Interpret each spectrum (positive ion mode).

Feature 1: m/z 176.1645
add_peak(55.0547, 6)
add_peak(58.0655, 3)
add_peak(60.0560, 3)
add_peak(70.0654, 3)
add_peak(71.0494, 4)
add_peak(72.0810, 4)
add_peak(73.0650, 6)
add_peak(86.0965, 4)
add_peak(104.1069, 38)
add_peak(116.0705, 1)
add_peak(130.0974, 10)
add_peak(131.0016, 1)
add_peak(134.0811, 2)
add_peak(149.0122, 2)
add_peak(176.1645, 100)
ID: Composition C9H22NO2+; not identified further. Observed at 0.3 min.
Assigned peaks: 55.0547: C4H7+; 58.0655: C3H8N+; 70.0654: C4H8N+; 71.0494: C4H7O+; 72.0810: C4H10N+; 73.0650: C4H9O+; 86.0965: C5H12N+; 104.1069: C5H14NO+; 176.1645: C9H22NO2+ (precursor)

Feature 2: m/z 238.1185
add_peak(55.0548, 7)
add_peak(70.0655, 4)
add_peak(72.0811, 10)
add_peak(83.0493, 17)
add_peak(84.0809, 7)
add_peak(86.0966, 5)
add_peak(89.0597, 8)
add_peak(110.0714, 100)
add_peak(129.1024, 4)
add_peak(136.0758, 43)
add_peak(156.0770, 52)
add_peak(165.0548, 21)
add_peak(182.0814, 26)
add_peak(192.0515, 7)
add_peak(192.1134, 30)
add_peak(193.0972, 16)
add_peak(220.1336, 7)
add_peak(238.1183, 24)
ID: C11H16N3O3+; most likely C11H15N3O3 as [M+H]+. No structure assigned. Observed at 0.4 min.
Chance of each structure for C11H15N3O3 [M+H]+: CC=C(C)C(=O)NC(Cc1cnc[nH]1)C(=O)O, p=0.09; CCC=CC(=O)NC(Cc1cnc[nH]1)C(=O)O (in silico), p=0.04; something else, p=0.87
Assigned peaks: 55.0548: C4H7+; 70.0655: C4H8N+; 72.0811: C4H10N+; 83.0493: C5H7O+; 84.0809: C5H10N+; 86.0966: C5H12N+; 110.0714: C5H8N3+; 129.1024: C6H13N2O+; 136.0758: C8H10NO+; 156.0770: C6H10N3O2+; 165.0548: C9H9O3+; 182.0814: C9H12NO3+; 192.1134: C10H14N3O+; 193.0972: C10H13N2O2+; 238.1183: C11H16N3O3+ (precursor)

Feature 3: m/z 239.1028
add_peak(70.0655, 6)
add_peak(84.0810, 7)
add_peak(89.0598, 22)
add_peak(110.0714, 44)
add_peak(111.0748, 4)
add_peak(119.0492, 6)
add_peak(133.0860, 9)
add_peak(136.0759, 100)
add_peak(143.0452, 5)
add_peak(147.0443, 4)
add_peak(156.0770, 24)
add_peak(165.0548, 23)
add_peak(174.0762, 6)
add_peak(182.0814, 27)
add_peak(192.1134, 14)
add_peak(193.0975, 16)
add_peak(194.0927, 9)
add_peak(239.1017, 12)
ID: Composition C11H15N2O4+; not identified further. Observed at 0.4 min.
Assigned peaks: 70.0655: C4H8N+; 84.0810: C5H10N+; 89.0598: C4H9O2+; 119.0492: C8H7O+; 136.0759: C8H10NO+; 143.0452: C5H7N2O3+; 165.0548: C9H9O3+; 174.0762: C7H12NO4+; 182.0814: C9H12NO3+; 193.0975: C10H13N2O2+; 239.1017: C11H15N2O4+ (precursor)

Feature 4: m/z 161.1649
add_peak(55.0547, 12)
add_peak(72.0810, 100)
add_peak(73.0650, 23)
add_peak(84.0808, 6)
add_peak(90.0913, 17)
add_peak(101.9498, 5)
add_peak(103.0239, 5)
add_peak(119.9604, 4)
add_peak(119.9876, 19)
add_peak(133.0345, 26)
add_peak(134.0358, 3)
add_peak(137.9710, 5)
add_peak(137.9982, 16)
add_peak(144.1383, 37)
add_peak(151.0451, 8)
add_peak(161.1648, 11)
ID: C8H21N2O+; most likely C8H20N2O as [M+H]+. No structure assigned. Observed at 0.3 min.
Chance of each structure for C8H20N2O [M+H]+: 4-(4-aminobutylamino)butan-1-ol, NCCCCNCCCCO, p=0.26; CC(C)(CO)NCCCCN (in silico), p=0.03; something else, p=0.71
Assigned peaks: 55.0547: C4H7+; 72.0810: C4H10N+; 73.0650: C4H9O+; 84.0808: C5H10N+; 90.0913: C4H12NO+; 144.1383: C8H18NO+; 161.1648: C8H21N2O+ (precursor)

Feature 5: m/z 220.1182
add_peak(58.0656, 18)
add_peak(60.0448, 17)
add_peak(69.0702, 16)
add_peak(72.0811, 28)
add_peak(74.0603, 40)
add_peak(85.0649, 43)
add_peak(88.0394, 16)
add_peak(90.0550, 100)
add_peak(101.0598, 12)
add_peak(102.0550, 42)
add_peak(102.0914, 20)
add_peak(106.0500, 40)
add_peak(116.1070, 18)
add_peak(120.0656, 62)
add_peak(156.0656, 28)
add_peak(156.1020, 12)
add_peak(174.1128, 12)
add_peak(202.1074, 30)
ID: C9H18NO5+; most likely C9H17NO5 as [M+H]+. No structure assigned. Observed at 0.4 min.
Assigned peaks: 58.0656: C3H8N+; 60.0448: C2H6NO+; 69.0702: C5H9+; 72.0811: C4H10N+; 74.0603: C3H8NO+; 85.0649: C5H9O+; 88.0394: C3H6NO2+; 90.0550: C3H8NO2+; 101.0598: C5H9O2+; 102.0550: C4H8NO2+; 102.0914: C5H12NO+; 106.0500: C3H8NO3+; 116.1070: C6H14NO+; 120.0656: C4H10NO3+; 156.0656: C7H10NO3+; 156.1020: C8H14NO2+; 174.1128: C8H16NO3+; 202.1074: C9H16NO4+

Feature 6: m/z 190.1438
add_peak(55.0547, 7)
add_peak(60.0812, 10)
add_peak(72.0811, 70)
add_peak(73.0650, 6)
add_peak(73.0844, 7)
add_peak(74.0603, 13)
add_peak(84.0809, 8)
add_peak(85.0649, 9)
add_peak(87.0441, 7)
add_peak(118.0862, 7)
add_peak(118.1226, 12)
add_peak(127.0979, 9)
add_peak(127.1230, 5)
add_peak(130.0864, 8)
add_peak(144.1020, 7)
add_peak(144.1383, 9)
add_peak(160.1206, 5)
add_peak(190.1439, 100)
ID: C9H20NO3+; most likely C9H19NO3 as [M+H]+. No structure assigned. Likely class: Carboxylic acids and derivatives. Observed at 0.3 min.
Chance of each structure for C9H19NO3 [M+H]+: CC(C)C(NC(C)(C)CO)C(=O)O, p=0.10; something else, p=0.90
Assigned peaks: 55.0547: C4H7+; 60.0812: C3H10N+; 72.0811: C4H10N+; 73.0650: C4H9O+; 74.0603: C3H8NO+; 84.0809: C5H10N+; 85.0649: C5H9O+; 87.0441: C4H7O2+; 118.0862: C5H12NO2+; 118.1226: C6H16NO+; 130.0864: C6H12NO2+; 144.1020: C7H14NO2+; 144.1383: C8H18NO+; 190.1439: C9H20NO3+ (precursor)

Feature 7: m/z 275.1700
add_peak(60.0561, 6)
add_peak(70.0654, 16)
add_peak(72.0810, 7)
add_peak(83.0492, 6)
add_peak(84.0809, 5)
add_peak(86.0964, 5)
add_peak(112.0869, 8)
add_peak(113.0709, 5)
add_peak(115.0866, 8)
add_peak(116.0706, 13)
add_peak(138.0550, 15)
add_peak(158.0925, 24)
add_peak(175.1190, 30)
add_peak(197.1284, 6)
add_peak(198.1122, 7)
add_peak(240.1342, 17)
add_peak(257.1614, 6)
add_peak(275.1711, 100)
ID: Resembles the [M+H]+ spectrum of 3-hydroxynonanoyl arginine (CCCCCCC(O)CC(=O)NC(CCCNC(=N)N)C(=O)O, m/z 331.2340); the precursor differs by -C4H8. Ion C11H23N4O4+, neutral C11H22N4O4. Likely change: C4H8 fewer (shorter chain). The link is tentative. Observed at 0.4 min.
Assigned peaks: 70.0654: C4H8N+; 72.0810: C4H10N+; 83.0492: C5H7O+; 112.0869: C5H10N3+; 113.0709: C5H9N2O+; 115.0866: C5H11N2O+; 116.0706: C5H10NO2+; 158.0925: C6H12N3O2+; 175.1190: C6H15N4O2+; 197.1284: C10H17N2O2+; 198.1122: C10H16NO3+; 240.1342: C11H18N3O3+; 257.1614: C11H21N4O3+; 275.1711: C11H23N4O4+ (precursor)

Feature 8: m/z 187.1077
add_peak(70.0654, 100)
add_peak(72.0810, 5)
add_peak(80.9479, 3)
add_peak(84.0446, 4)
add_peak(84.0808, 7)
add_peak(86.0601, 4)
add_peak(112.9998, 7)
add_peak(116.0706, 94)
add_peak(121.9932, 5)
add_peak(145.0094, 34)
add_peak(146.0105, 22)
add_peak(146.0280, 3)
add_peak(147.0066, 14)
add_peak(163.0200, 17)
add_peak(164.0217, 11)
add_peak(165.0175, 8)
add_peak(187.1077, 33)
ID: C8H15N2O3+; most likely C8H14N2O3 as [M+H]+. No structure assigned. Observed at 0.3 min.
Chance of each structure for C8H14N2O3 [M+H]+: Alanyl-proline, CC(N)C(=O)N1CCCC1C(=O)O, p=0.33; something else, p=0.67
Assigned peaks: 70.0654: C4H8N+; 72.0810: C4H10N+; 84.0446: C4H6NO+; 84.0808: C5H10N+; 86.0601: C4H8NO+; 116.0706: C5H10NO2+; 187.1077: C8H15N2O3+ (precursor)

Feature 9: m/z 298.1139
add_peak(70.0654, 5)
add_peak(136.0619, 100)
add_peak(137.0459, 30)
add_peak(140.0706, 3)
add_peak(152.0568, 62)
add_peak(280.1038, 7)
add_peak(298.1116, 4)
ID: Composition C11H16N5O5+; not identified further. Observed at 0.4 min.
Assigned peaks: 70.0654: C4H8N+; 136.0619: C5H6N5+; 137.0459: C5H5N4O+; 152.0568: C5H6N5O+; 280.1038: C11H14N5O4+; 298.1116: C11H16N5O5+ (precursor)

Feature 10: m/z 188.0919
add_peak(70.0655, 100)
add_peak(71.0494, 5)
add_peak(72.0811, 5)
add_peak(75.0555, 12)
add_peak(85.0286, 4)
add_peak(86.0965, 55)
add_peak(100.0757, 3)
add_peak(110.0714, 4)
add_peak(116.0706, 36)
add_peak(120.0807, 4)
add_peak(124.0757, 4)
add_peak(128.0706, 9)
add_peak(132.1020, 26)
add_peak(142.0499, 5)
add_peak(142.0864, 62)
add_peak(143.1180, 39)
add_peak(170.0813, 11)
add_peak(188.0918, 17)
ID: C8H14NO4+; most likely C8H13NO4 as [M+H]+. No structure assigned. Observed at 0.5 min.
Assigned peaks: 70.0655: C4H8N+; 71.0494: C4H7O+; 72.0811: C4H10N+; 86.0965: C5H12N+; 116.0706: C5H10NO2+; 128.0706: C6H10NO2+; 132.1020: C6H14NO2+; 142.0499: C6H8NO3+; 142.0864: C7H12NO2+; 170.0813: C8H12NO3+; 188.0918: C8H14NO4+ (precursor)

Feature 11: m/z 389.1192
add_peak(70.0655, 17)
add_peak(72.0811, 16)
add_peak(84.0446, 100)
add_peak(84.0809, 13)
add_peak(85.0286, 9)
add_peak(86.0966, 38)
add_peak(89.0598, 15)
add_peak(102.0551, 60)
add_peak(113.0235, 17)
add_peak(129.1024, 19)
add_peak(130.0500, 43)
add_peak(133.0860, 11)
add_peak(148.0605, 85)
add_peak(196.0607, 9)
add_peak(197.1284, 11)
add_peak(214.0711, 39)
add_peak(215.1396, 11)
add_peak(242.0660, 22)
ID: C15H21N2O10+; most likely C15H20N2O10 as [M+H]+. No structure assigned. Observed at 0.5 min.
Assigned peaks: 70.0655: C4H8N+; 72.0811: C4H10N+; 84.0446: C4H6NO+; 84.0809: C5H10N+; 85.0286: C4H5O2+; 86.0966: C5H12N+; 89.0598: C4H9O2+; 102.0551: C4H8NO2+; 113.0235: C5H5O3+; 129.1024: C6H13N2O+; 130.0500: C5H8NO3+; 133.0860: C6H13O3+; 148.0605: C5H10NO4+; 196.0607: C9H10NO4+; 197.1284: C10H17N2O2+; 214.0711: C9H12NO5+; 242.0660: C10H12NO6+

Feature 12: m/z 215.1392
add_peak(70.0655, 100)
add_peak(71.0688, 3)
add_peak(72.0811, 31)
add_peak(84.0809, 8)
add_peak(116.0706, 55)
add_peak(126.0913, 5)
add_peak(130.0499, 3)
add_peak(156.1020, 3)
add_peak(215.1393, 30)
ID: Composition C10H19N2O3+; not identified further. Observed at 0.4 min.
Assigned peaks: 70.0655: C4H8N+; 72.0811: C4H10N+; 84.0809: C5H10N+; 116.0706: C5H10NO2+; 126.0913: C7H12NO+; 215.1393: C10H19N2O3+ (precursor)

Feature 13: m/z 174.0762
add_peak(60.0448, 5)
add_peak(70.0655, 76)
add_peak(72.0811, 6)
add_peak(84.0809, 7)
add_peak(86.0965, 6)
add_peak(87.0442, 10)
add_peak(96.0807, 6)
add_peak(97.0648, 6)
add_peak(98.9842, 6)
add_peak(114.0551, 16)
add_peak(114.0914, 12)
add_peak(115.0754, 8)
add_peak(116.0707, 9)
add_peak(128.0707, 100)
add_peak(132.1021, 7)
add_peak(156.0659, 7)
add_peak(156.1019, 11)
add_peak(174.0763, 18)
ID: C7H12NO4+; most likely C7H11NO4 as [M+H]+. No structure assigned. Observed at 0.5 min.
Chance of each structure for C7H11NO4 [M+H]+: 2,6-Piperidinedicarboxylic acid, O=C(O)C1CCCC(C(=O)O)N1, p=0.13; something else, p=0.87
Assigned peaks: 60.0448: C2H6NO+; 70.0655: C4H8N+; 72.0811: C4H10N+; 84.0809: C5H10N+; 86.0965: C5H12N+; 87.0442: C4H7O2+; 96.0807: C6H10N+; 97.0648: C6H9O+; 114.0551: C5H8NO2+; 115.0754: C6H11O2+; 116.0707: C5H10NO2+; 128.0707: C6H10NO2+; 156.0659: C7H10NO3+; 174.0763: C7H12NO4+ (precursor)

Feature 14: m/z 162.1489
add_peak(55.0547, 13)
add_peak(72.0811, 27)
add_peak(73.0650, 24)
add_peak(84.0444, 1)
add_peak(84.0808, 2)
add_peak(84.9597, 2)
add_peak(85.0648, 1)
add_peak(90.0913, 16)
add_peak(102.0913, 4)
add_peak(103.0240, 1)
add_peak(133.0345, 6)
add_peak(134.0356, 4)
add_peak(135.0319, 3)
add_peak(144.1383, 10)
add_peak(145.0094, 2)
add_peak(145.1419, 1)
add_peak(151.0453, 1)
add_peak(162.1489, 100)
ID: Composition C8H20NO2+; not identified further. Observed at 0.3 min.
Assigned peaks: 55.0547: C4H7+; 72.0811: C4H10N+; 73.0650: C4H9O+; 84.0808: C5H10N+; 85.0648: C5H9O+; 90.0913: C4H12NO+; 102.0913: C5H12NO+; 144.1383: C8H18NO+; 162.1489: C8H20NO2+ (precursor)

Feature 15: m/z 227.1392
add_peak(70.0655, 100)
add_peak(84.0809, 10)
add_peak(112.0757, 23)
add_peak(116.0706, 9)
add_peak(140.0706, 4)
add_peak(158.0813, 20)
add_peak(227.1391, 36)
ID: Composition C11H19N2O3+; not identified further. Likely class: Carboxylic acids and derivatives. Observed at 0.4 min.
Assigned peaks: 70.0655: C4H8N+; 84.0809: C5H10N+; 112.0757: C6H10NO+; 116.0706: C5H10NO2+; 140.0706: C7H10NO2+; 158.0813: C7H12NO3+; 227.1391: C11H19N2O3+ (precursor)

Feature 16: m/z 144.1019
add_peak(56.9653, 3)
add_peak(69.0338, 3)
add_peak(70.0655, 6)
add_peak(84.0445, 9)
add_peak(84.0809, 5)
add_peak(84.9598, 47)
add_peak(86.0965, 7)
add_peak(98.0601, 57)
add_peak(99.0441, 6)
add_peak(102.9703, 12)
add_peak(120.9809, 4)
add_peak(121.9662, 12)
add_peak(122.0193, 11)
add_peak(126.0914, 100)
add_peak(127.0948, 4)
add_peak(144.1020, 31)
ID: Composition C7H14NO2+; not identified further. Observed at 0.5 min.
Assigned peaks: 70.0655: C4H8N+; 84.0445: C4H6NO+; 84.0809: C5H10N+; 86.0965: C5H12N+; 98.0601: C5H8NO+; 99.0441: C5H7O2+; 126.0914: C7H12NO+; 144.1020: C7H14NO2+ (precursor)

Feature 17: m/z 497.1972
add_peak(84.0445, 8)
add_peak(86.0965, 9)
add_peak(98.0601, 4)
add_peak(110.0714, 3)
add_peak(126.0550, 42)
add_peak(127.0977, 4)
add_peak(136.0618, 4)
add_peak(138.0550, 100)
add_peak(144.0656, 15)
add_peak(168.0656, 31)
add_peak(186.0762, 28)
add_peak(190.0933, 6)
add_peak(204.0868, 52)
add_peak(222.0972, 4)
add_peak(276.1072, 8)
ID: Level 2: (NAG)(NAM)-None | C19H32N2O13 | [M+H]+ | CC(=O)NC1C(OC2C(CO)OC(O)C(NC(C)=O)C2OC(C)C(=O)O)OC(CO)C(O)C1O. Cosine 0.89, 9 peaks. Observed at 0.4 min.
Assigned peaks: 84.0445: C4H6NO+; 98.0601: C5H8NO+; 126.0550: C6H8NO2+; 138.0550: C7H8NO2+; 144.0656: C6H10NO3+; 168.0656: C8H10NO3+; 186.0762: C8H12NO4+; 204.0868: C8H14NO5+ HexNAc oxonium; 276.1072: C11H18NO7+ (piece *C1C(CO)OC(O)C(NC(C)=O)C1OC(C)C(=O)O)

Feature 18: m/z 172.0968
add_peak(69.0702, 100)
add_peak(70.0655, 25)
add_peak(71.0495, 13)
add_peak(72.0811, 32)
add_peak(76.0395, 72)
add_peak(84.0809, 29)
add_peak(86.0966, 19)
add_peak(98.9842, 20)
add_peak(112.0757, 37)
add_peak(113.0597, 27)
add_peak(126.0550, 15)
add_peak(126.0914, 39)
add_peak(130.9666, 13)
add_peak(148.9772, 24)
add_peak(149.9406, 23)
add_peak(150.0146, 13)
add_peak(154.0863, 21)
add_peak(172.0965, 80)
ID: C8H14NO3+; most likely C8H13NO3 as [M+H]+. No structure assigned. Likely class: Carboxylic acids and derivatives. Observed at 0.5 min.
Assigned peaks: 69.0702: C5H9+; 70.0655: C4H8N+; 71.0495: C4H7O+; 72.0811: C4H10N+; 76.0395: C2H6NO2+; 84.0809: C5H10N+; 86.0966: C5H12N+; 112.0757: C6H10NO+; 113.0597: C6H9O2+; 126.0550: C6H8NO2+; 126.0914: C7H12NO+; 154.0863: C8H12NO2+; 172.0965: C8H14NO3+ (precursor)

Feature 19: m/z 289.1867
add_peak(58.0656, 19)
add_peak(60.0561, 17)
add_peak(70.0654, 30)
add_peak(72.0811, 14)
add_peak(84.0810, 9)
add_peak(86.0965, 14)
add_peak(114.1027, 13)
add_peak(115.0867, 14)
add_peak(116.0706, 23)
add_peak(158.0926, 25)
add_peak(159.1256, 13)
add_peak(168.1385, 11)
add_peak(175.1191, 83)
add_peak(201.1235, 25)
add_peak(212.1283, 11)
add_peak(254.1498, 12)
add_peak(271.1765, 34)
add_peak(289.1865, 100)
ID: C12H25N4O4+; most likely C12H24N4O4 as [M+H]+. No structure assigned. Observed at 0.4 min.
Assigned peaks: 58.0656: C3H8N+; 70.0654: C4H8N+; 72.0811: C4H10N+; 84.0810: C5H10N+; 86.0965: C5H12N+; 114.1027: C5H12N3+; 115.0867: C5H11N2O+; 116.0706: C5H10NO2+; 158.0926: C6H12N3O2+; 168.1385: C10H18NO+; 175.1191: C6H15N4O2+; 201.1235: C9H17N2O3+; 212.1283: C11H18NO3+; 254.1498: C12H20N3O3+; 271.1765: C12H23N4O3+; 289.1865: C12H25N4O4+ (precursor)

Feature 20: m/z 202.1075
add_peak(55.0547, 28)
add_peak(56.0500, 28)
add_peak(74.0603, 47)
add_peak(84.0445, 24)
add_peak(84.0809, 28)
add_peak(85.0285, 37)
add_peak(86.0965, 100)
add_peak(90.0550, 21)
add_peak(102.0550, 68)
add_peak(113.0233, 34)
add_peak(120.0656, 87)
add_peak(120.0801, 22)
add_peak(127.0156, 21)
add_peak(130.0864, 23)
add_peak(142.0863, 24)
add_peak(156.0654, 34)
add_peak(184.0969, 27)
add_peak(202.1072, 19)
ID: Composition C9H16NO4+; not identified further. Likely class: Carboxylic acids and derivatives. Observed at 0.5 min.
Assigned peaks: 55.0547: C4H7+; 56.0500: C3H6N+; 74.0603: C3H8NO+; 84.0445: C4H6NO+; 84.0809: C5H10N+; 85.0285: C4H5O2+; 86.0965: C5H12N+; 90.0550: C3H8NO2+; 102.0550: C4H8NO2+; 113.0233: C5H5O3+; 120.0656: C4H10NO3+; 120.0801: C8H10N+; 130.0864: C6H12NO2+; 142.0863: C7H12NO2+; 156.0654: C7H10NO3+; 184.0969: C9H14NO3+; 202.1072: C9H16NO4+ (precursor)

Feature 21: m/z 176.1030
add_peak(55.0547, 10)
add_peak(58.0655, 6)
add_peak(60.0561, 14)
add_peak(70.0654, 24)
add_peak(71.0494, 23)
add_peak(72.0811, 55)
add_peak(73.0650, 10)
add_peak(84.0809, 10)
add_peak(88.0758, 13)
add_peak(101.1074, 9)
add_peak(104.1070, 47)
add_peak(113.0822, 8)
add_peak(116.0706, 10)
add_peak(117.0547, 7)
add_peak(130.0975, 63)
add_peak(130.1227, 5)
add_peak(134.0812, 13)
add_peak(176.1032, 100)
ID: C6H14N3O3+; most likely C6H13N3O3 as [M+H]+. No structure assigned. Observed at 0.3 min.
Chance of each structure for C6H13N3O3 [M+H]+: 5-Guanidino-2-hydroxypentanoic acid, N=C(N)NCCCC(O)C(=O)O, p=0.44; something else, p=0.56
Assigned peaks: 55.0547: C4H7+; 58.0655: C3H8N+; 70.0654: C4H8N+; 71.0494: C4H7O+; 72.0811: C4H10N+; 73.0650: C4H9O+; 84.0809: C5H10N+; 88.0758: C4H10NO+; 101.1074: C5H13N2+; 104.1070: C5H14NO+; 116.0706: C5H10NO2+; 117.0547: C5H9O3+; 130.0975: C5H12N3O+; 134.0812: C5H12NO3+; 176.1032: C6H14N3O3+ (precursor)

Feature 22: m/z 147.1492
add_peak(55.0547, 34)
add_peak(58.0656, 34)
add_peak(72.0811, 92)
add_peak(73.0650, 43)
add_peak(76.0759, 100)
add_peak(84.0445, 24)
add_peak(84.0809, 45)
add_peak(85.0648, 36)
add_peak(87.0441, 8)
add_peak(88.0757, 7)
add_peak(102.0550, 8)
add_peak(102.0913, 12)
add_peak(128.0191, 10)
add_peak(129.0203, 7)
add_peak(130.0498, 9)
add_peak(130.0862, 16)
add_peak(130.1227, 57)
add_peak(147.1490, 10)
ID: C7H19N2O+; most likely C7H18N2O as [M+H]+. No structure assigned. Observed at 0.3 min.
Assigned peaks: 55.0547: C4H7+; 58.0656: C3H8N+; 72.0811: C4H10N+; 73.0650: C4H9O+; 76.0759: C3H10NO+; 84.0809: C5H10N+; 88.0757: C4H10NO+; 102.0913: C5H12NO+; 130.1227: C7H16NO+; 147.1490: C7H19N2O+ (precursor)

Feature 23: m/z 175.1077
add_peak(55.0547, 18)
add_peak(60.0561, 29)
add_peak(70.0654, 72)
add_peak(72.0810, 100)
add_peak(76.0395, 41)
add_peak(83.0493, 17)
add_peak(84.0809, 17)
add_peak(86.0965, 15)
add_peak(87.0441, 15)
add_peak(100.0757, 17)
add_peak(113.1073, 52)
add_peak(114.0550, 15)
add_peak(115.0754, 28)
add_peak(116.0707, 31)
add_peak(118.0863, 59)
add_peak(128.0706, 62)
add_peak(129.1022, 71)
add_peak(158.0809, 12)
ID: C7H15N2O3+; most likely C7H14N2O3 as [M+H]+. No structure assigned. Observed at 0.4 min.
Chance of each structure for C7H14N2O3 [M+H]+: Gly-Val, CC(C)C(NC(=O)CN)C(=O)O, p=0.22; something else, p=0.78
Assigned peaks: 55.0547: C4H7+; 70.0654: C4H8N+; 72.0810: C4H10N+; 76.0395: C2H6NO2+; 83.0493: C5H7O+; 84.0809: C5H10N+; 86.0965: C5H12N+; 87.0441: C4H7O2+; 100.0757: C5H10NO+; 113.1073: C6H13N2+; 114.0550: C5H8NO2+; 115.0754: C6H11O2+; 116.0707: C5H10NO2+; 118.0863: C5H12NO2+; 128.0706: C6H10NO2+; 129.1022: C6H13N2O+; 158.0809: C7H12NO3+

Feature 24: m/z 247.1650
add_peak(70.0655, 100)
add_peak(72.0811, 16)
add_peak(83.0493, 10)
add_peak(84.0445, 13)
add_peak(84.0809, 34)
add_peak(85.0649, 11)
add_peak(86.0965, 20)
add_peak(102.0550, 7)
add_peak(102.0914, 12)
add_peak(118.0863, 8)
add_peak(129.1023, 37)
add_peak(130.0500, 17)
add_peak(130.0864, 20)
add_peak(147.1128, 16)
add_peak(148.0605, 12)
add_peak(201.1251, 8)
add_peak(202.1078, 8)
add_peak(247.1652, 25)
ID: Composition C11H23N2O4+; not identified further. Likely class: Carboxylic acids and derivatives. Observed at 0.4 min.
Assigned peaks: 70.0655: C4H8N+; 72.0811: C4H10N+; 83.0493: C5H7O+; 84.0445: C4H6NO+; 84.0809: C5H10N+; 85.0649: C5H9O+; 86.0965: C5H12N+; 102.0550: C4H8NO2+; 102.0914: C5H12NO+; 118.0863: C5H12NO2+; 129.1023: C6H13N2O+; 130.0500: C5H8NO3+; 130.0864: C6H12NO2+; 147.1128: C6H15N2O2+; 148.0605: C5H10NO4+; 202.1078: C9H16NO4+; 247.1652: C11H23N2O4+ (precursor)

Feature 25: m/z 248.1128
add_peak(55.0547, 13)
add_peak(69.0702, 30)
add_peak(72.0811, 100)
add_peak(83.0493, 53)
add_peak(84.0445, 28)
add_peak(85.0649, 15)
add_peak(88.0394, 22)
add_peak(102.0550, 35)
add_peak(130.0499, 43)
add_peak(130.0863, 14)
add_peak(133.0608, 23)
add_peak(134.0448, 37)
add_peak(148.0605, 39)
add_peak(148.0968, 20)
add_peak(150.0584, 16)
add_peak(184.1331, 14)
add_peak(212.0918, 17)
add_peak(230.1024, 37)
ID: C10H18NO6+; most likely C10H17NO6 as [M+H]+. No structure assigned. Observed at 0.5 min.
Assigned peaks: 55.0547: C4H7+; 69.0702: C5H9+; 72.0811: C4H10N+; 83.0493: C5H7O+; 84.0445: C4H6NO+; 85.0649: C5H9O+; 88.0394: C3H6NO2+; 102.0550: C4H8NO2+; 130.0499: C5H8NO3+; 130.0863: C6H12NO2+; 134.0448: C4H8NO4+; 148.0605: C5H10NO4+; 148.0968: C6H14NO3+; 212.0918: C10H14NO4+; 230.1024: C10H16NO5+

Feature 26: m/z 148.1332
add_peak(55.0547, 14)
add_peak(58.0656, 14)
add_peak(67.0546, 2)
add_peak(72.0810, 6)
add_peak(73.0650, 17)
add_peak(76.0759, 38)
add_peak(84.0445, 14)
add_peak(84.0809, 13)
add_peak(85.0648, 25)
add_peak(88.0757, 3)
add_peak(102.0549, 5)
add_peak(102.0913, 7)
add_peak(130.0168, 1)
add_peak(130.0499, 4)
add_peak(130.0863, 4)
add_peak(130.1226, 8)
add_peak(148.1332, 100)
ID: C7H18NO2+; most likely C7H17NO2 as [M+H]+. No structure assigned. Observed at 0.3 min.
Chance of each structure for C7H17NO2 [M+H]+: 4-(3-hydroxypropylamino)butan-1-ol, OCCCCNCCCO, p=0.32; 3-(3-hydroxypropylamino)butan-1-ol, CC(CCO)NCCCO, p=0.03; something else, p=0.65
Assigned peaks: 55.0547: C4H7+; 58.0656: C3H8N+; 67.0546: C5H7+; 72.0810: C4H10N+; 73.0650: C4H9O+; 76.0759: C3H10NO+; 84.0809: C5H10N+; 85.0648: C5H9O+; 88.0757: C4H10NO+; 102.0913: C5H12NO+; 130.1226: C7H16NO+; 148.1332: C7H18NO2+ (precursor)

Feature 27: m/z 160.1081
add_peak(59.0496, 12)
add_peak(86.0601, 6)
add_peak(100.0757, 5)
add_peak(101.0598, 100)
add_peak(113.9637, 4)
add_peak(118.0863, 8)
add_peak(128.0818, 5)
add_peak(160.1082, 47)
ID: C6H14N3O2+; most likely C6H13N3O2 as [M+H]+. No structure assigned. Likely class: Carboxylic acids and derivatives. Observed at 0.4 min.
Chance of each structure for C6H13N3O2 [M+H]+: Guanidinobutyric acid methyl ester, COC(=O)CCCNC(=N)N, p=0.37; delta-guanidinovaleric acid, N=C(N)NCCCCC(=O)O, p=0.07; something else, p=0.56
Assigned peaks: 59.0496: C3H7O+; 86.0601: C4H8NO+; 100.0757: C5H10NO+; 101.0598: C5H9O2+; 118.0863: C5H12NO2+; 128.0818: C5H10N3O+; 160.1082: C6H14N3O2+ (precursor)

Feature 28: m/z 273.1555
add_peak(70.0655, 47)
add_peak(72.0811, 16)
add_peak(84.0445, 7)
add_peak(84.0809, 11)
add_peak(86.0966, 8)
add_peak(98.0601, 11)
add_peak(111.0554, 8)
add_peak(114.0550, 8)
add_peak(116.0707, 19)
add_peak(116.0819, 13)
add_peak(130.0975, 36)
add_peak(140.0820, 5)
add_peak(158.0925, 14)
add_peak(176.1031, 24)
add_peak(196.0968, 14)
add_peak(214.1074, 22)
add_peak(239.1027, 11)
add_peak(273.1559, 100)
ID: C11H21N4O4+; most likely C11H20N4O4 as [M+H]+. No structure assigned. Observed at 0.4 min.
Assigned peaks: 70.0655: C4H8N+; 72.0811: C4H10N+; 84.0445: C4H6NO+; 84.0809: C5H10N+; 86.0966: C5H12N+; 98.0601: C5H8NO+; 111.0554: C5H7N2O+; 114.0550: C5H8NO2+; 116.0707: C5H10NO2+; 116.0819: C4H10N3O+; 130.0975: C5H12N3O+; 140.0820: C6H10N3O+; 158.0925: C6H12N3O2+; 176.1031: C6H14N3O3+; 196.0968: C10H14NO3+; 214.1074: C10H16NO4+; 273.1559: C11H21N4O4+ (precursor)

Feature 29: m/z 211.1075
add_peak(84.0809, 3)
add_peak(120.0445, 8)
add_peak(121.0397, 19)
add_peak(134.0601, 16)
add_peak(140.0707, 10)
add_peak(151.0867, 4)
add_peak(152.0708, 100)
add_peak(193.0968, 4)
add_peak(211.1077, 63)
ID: C10H15N2O3+; most likely C10H14N2O3 as [M+H]+. No structure assigned. Observed at 0.4 min.
Chance of each structure for C10H14N2O3 [M+H]+: CC(=O)NCc1c(CO)cnc(C)c1O, p=0.53; something else, p=0.47
Assigned peaks: 120.0445: C7H6NO+; 121.0397: C6H5N2O+; 134.0601: C8H8NO+; 140.0707: C7H10NO2+; 151.0867: C8H11N2O+; 152.0708: C8H10NO2+; 211.1077: C10H15N2O3+ (precursor)

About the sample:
Source given for the study: environmental samples
Instrument: Q Exactive
Preparation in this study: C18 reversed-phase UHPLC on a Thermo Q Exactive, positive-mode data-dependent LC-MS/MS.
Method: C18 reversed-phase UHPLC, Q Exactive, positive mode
Study: EMP 500 Metabolomics
Repository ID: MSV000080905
